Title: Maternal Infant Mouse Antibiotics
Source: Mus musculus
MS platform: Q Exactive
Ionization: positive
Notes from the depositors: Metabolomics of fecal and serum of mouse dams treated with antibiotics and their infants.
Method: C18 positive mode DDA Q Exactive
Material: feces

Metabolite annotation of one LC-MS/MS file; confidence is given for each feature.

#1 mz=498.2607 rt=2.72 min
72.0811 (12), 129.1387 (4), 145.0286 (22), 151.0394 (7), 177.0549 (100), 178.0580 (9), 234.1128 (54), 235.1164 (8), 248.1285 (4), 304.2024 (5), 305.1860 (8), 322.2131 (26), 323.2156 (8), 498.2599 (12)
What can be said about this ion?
C27H35N3O6, seen as [M+H]+. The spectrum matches Di-feruloyl-spermidine, COc1cc(C=CC(=O)NCCCCNCCCNC(=O)C=Cc2ccc(O)c(OC)c2)ccc1O (MSI level 2).
Peak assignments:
m/z 498.2599 C27H36N3O6+ (precursor)
m/z 322.2131 C17H28N3O3+ loss of C10H8O3
m/z 305.1860 C17H25N2O3+ loss of C10H11NO3
m/z 234.1128 C13H16NO3+
m/z 177.0549 C10H9O3+ feruloyl acylium
m/z 145.0286 C9H5O2+

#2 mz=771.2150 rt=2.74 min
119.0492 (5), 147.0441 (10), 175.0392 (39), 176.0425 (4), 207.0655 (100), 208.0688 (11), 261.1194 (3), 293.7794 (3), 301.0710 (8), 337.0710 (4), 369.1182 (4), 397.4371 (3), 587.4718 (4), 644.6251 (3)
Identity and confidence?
Ion formula C37H39O18+; adduct and structure open. Likely class: Flavonoids.
Peak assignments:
m/z 369.1182 C17H21O9+
m/z 301.0710 C16H13O6+
m/z 207.0655 C11H11O4+
m/z 175.0392 C10H7O3+
m/z 147.0441 C9H7O2+
m/z 119.0492 C8H7O+

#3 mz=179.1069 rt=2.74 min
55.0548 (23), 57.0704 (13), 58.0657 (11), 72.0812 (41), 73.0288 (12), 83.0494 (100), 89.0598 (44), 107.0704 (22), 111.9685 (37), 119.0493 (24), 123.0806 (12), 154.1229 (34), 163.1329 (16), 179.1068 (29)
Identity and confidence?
Ion formula C11H15O2+; adduct and structure open. May be an in-source fragment.
Peak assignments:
m/z 179.1068 C11H15O2+ (precursor)
m/z 123.0806 C8H11O+ loss of C3H4O
m/z 119.0493 C8H7O+ loss of C3H8O
m/z 83.0494 C5H7O+ loss of C6H8O
m/z 73.0288 C3H5O2+ loss of C8H10
m/z 57.0704 C4H9+ loss of C7H6O2
m/z 55.0548 C4H7+ loss of C7H8O2

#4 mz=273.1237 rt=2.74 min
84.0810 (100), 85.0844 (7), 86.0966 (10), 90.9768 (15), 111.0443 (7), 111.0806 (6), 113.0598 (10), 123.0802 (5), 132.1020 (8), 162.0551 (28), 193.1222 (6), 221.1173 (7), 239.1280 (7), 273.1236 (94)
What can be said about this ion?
Tentative composition C15H17N2O3+.
Peak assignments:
m/z 273.1236 C15H17N2O3+ (precursor)
m/z 162.0551 C9H8NO2+ loss of C6H9NO
m/z 123.0802 C8H11O+ loss of C7H6N2O2
m/z 113.0598 C6H9O2+ loss of C9H8N2O
m/z 111.0806 C7H11O+ loss of C8H6N2O2
m/z 111.0443 C6H7O2+ loss of C9H10N2O
m/z 86.0966 C5H12N+ loss of C10H5NO3
m/z 84.0810 C5H10N+ loss of C10H7NO3

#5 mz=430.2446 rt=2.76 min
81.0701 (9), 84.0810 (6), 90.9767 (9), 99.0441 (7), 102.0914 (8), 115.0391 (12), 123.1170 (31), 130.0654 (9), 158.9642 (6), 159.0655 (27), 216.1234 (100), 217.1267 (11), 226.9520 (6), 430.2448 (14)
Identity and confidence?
Likely formula C21H35NO8 ([M+H]+, ion C21H36NO8+). Likely class: Carboxylic acids and derivatives.
Chance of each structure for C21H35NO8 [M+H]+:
COC(=O)CCC(=O)OCCN1C(C)(C)CC(OC(=O)CCC(=O)OC)CC1(C)C (0.56)
other (0.44)
Peak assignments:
m/z 430.2448 C21H36NO8+ (precursor)
m/z 216.1234 C10H18NO4+
m/z 159.0655 C7H11O4+
m/z 130.0654 C9H8N+
m/z 123.1170 C9H15+
m/z 115.0391 C5H7O3+
m/z 102.0914 C5H12NO+
m/z 99.0441 C5H7O2+
m/z 84.0810 C5H10N+
m/z 81.0701 C6H9+

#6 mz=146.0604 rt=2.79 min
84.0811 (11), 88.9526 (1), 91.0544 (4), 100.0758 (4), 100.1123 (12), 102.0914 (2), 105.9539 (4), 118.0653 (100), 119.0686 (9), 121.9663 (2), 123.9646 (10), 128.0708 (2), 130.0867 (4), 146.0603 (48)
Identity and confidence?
Ion formula C9H8NO+; adduct and structure open. Likely class: Indoles and derivatives.
Peak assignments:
m/z 146.0603 C9H8NO+ (precursor)
m/z 118.0653 C8H8N+ loss of CO
m/z 91.0544 C7H7+ loss of C2HNO

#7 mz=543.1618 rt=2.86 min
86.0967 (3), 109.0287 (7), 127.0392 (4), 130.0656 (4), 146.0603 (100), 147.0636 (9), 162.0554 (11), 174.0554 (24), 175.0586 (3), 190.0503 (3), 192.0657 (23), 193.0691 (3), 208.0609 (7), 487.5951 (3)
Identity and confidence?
No annotation.

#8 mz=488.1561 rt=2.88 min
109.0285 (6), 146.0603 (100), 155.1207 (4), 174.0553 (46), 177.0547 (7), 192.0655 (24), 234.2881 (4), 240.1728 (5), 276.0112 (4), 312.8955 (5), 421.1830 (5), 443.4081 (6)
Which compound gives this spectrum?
Tentative composition C24H26NO10+.
Peak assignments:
m/z 192.0655 C10H10NO3+
m/z 177.0547 C10H9O3+
m/z 174.0553 C10H8NO2+
m/z 146.0603 C9H8NO+
m/z 109.0285 C6H5O2+
